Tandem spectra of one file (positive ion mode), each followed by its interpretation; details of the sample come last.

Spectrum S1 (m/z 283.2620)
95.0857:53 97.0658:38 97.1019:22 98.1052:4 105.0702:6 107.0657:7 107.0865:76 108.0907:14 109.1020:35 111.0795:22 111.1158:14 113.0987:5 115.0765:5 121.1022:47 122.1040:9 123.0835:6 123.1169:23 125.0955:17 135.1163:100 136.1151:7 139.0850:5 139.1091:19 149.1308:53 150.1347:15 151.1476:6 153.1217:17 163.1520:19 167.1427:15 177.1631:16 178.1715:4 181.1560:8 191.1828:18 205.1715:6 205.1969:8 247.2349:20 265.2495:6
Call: C18H35O2+; most likely C18H34O2 as [M+H]+. No structure assigned. Observed at 457 s.
Assigned peaks: 95.0857 C7H11+; 97.0658 C6H9O+; 97.1019 C7H13+; 105.0702 C8H9+; 107.0865 C8H11+; 109.1020 C8H13+; 111.0795 C7H11O+; 111.1158 C8H15+; 115.0765 C6H11O2+; 121.1022 C9H13+; 123.1169 C9H15+; 125.0955 C8H13O+; 135.1163 C10H15+; 149.1308 C11H17+; 151.1476 C11H19+; 167.1427 C11H19O+; 205.1969 C15H25+ (C3H10O2 lost); 265.2495 C18H33O+ (H2O lost)

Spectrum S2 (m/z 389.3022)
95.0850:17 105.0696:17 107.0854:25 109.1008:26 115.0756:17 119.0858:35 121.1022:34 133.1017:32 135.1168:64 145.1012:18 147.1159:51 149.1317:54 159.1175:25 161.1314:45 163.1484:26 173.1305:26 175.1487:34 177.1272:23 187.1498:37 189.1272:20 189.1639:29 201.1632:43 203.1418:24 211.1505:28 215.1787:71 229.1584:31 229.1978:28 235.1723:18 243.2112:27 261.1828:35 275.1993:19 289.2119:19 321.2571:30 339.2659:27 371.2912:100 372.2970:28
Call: Ion formula C25H41O3+; adduct and structure open. Class: Steroids and steroid derivatives. Observed at 388 s.
Candidates for C25H42O4 [M+H-H2O]+, with the chance of each: Methyl Deoxycholate, COC(=O)CCC(C)C1CCC2C3CCC4CC(O)CCC4(C)C3CC(O)C12C: 0.23; COC1CCC2(C)C(CCC3C2CC(O)C2(C)C(C(C)CCC(=O)O)CCC32)C1: 0.03; not listed: 0.74
Assigned peaks: 95.0850 C7H11+; 105.0696 C8H9+; 107.0854 C8H11+; 109.1008 C8H13+; 115.0756 C6H11O2+; 119.0858 C9H11+; 121.1022 C9H13+; 133.1017 C10H13+; 135.1168 C10H15+; 145.1012 C11H13+; 147.1159 C11H15+; 149.1317 C11H17+; 159.1175 C12H15+; 161.1314 C12H17+; 163.1484 C12H19+; 173.1305 C13H17+; 175.1487 C13H19+; 177.1272 C12H17O+; 187.1498 C14H19+; 189.1272 C13H17O+; 189.1639 C14H21+; 201.1632 C15H21+; 203.1418 C14H19O+; 215.1787 C16H23+; 229.1584 C16H21O+; 243.2112 C18H27+; 261.1828 C17H25O2+; 275.1993 C18H27O2+; 321.2571 C24H33+ (CH8O3 lost); 339.2659 C24H35O+ (CH6O2 lost); 371.2912 C25H39O2+ (H2O lost)

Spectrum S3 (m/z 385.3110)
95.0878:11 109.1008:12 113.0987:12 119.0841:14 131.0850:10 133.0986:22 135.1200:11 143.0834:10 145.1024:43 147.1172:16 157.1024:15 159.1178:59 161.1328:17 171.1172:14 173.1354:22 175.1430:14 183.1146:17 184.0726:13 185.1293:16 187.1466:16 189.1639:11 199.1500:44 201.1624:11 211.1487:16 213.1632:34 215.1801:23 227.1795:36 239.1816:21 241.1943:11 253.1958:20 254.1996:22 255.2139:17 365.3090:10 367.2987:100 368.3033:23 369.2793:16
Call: Ion formula C26H41O2+; adduct and structure open. Class: Steroids and steroid derivatives. Observed at 343 s.
Assigned peaks: 109.1008 C8H13+; 119.0841 C9H11+; 131.0850 C10H11+; 145.1024 C11H13+; 147.1172 C11H15+; 157.1024 C12H13+; 159.1178 C12H15+; 161.1328 C12H17+; 171.1172 C13H15+; 183.1146 C14H15+; 187.1466 C14H19+; 189.1639 C14H21+; 199.1500 C15H19+; 201.1624 C15H21+; 211.1487 C16H19+; 213.1632 C16H21+; 215.1801 C16H23+; 227.1795 C17H23+; 239.1816 C18H23+; 241.1943 C18H25+; 253.1958 C19H25+; 367.2987 C26H39O+ (H2O lost); 369.2793 C25H37O2+ (CH4 lost)

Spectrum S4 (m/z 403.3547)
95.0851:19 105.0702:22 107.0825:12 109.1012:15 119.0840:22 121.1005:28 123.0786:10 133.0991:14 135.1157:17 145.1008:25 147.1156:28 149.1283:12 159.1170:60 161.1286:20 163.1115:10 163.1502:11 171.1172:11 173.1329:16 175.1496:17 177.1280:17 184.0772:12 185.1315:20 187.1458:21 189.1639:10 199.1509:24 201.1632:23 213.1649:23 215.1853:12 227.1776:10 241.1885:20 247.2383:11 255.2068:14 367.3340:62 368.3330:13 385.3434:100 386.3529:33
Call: C27H47O2+; most likely C27H46O2 as [M+H]+. No structure assigned. Class: Steroids and steroid derivatives. Observed at 438 s.
Candidates for C27H46O2 [M+H]+, with the chance of each: CC(C)CCCC(C)C1CCC2C3CC4OC45CC(O)CCC5(C)C3CCC12C: 0.14; 4beta-hydroxy-cholesterol (LMST01010014), CC(C)CCCC(C)C1CCC2C3CC=C4C(O)C(O)CCC4(C)C3CCC12C: 0.11; CC(C)CCCC(C)C1CCC2C3CC(O)C4(C)CC(O)CCC4=C3CCC12C: 0.08; 5Alpha-Cholestan-3Beta-Ol-6-One, CC(C)CCCC(C)C1CCC2C3CC(=O)C4CC(O)CCC4(C)C3CCC12C: 0.06; CC(C)CCCC(C)C1CCC2C3CC=C4CC(O)CCC4(C)C3C(O)CC12C: 0.05; not listed: 0.56
Assigned peaks: 95.0851 C7H11+; 105.0702 C8H9+; 109.1012 C8H13+; 119.0840 C9H11+; 121.1005 C9H13+; 123.0786 C8H11O+; 135.1157 C10H15+; 145.1008 C11H13+; 147.1156 C11H15+; 159.1170 C12H15+; 163.1115 C11H15O+; 171.1172 C13H15+; 173.1329 C13H17+; 175.1496 C13H19+; 177.1280 C12H17O+; 185.1315 C14H17+; 187.1458 C14H19+; 189.1639 C14H21+; 201.1632 C15H21+; 213.1649 C16H21+; 367.3340 C27H43+ (2 H2O lost); 385.3434 C27H45O+ (H2O lost)

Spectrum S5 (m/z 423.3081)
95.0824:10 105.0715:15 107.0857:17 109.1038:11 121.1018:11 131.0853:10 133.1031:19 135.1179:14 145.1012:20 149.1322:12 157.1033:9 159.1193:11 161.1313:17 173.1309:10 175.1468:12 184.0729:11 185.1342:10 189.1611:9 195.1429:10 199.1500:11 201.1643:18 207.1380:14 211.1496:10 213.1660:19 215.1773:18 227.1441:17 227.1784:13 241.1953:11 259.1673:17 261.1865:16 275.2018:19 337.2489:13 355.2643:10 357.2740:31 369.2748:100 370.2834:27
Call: C25H43O5+; most likely C25H42O5 as [M+H]+. No structure assigned. Class: Steroids and steroid derivatives. Observed at 350 s.
Assigned peaks: 105.0715 C8H9+; 107.0857 C8H11+; 121.1018 C9H13+; 131.0853 C10H11+; 135.1179 C10H15+; 145.1012 C11H13+; 149.1322 C11H17+; 161.1313 C12H17+; 173.1309 C13H17+; 175.1468 C13H19+; 185.1342 C14H17+; 199.1500 C15H19+; 201.1643 C15H21+; 207.1380 C13H19O2+; 211.1496 C16H19+; 213.1660 C16H21+; 215.1773 C16H23+; 227.1441 C16H19O+; 227.1784 C17H23+; 261.1865 C17H25O2+; 275.2018 C18H27O2+; 337.2489 C24H33O+ (CH10O4 lost); 355.2643 C24H35O2+ (CH8O3 lost); 369.2748 C25H37O2+ (3 H2O lost)

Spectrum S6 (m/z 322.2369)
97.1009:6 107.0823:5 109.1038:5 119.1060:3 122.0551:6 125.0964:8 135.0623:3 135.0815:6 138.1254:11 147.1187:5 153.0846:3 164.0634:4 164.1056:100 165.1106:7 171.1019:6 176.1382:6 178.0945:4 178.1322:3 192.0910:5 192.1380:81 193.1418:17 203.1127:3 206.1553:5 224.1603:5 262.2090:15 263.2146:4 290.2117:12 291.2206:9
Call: Ion formula C19H32NO3+; adduct and structure open. Observed at 396 s.
Assigned peaks: 97.1009 C7H13+; 125.0964 C8H13O+; 135.0815 C9H11O+; 164.1056 C10H14NO+; 171.1019 C9H15O3+; 192.1380 C12H18NO+; 206.1553 C13H20NO+; 290.2117 C18H28NO2+ (CH4O lost)

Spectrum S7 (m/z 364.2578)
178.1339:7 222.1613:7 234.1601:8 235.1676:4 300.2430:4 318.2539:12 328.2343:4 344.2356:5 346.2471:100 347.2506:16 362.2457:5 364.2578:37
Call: Best formula C20H33N3O3 as [M+H]+; not identified further. Observed at 376 s.
Assigned peaks: 178.1339 C10H16N3+; 234.1601 C13H20N3O+; 235.1676 C15H23O2+; 300.2430 C19H30N3+ (CH2O2 + H2O lost); 318.2539 C19H32N3O+ (CH2O2 lost); 328.2343 C20H30N3O+ (2 H2O lost); 346.2471 C20H32N3O2+ (H2O lost); 364.2578 C20H34N3O3+ precursor

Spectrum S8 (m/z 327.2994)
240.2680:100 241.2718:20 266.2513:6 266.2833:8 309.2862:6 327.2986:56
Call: Ion formula C19H39N2O2+; adduct and structure open. Observed at 413 s.
Assigned peaks: 240.2680 C16H34N+ (C3H5NO2 lost); 266.2833 C18H36N+ (CH3NO2 lost); 309.2862 C19H37N2O+ (H2O lost); 327.2986 C19H39N2O2+ precursor

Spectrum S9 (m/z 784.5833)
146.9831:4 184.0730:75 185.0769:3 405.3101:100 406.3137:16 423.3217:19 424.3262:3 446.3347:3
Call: C44H83NO8P+; most likely C44H82NO8P as [M+H]+. No structure assigned. Class: Glycerophospholipids. Observed at 549 s.

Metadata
Source given for the study: animalia
MS platform: maXis
Preparation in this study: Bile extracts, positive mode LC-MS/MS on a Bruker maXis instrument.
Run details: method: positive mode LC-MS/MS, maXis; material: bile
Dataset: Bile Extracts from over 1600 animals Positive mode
Tags: Bile Acids, Animals, Bile Salts
Accession: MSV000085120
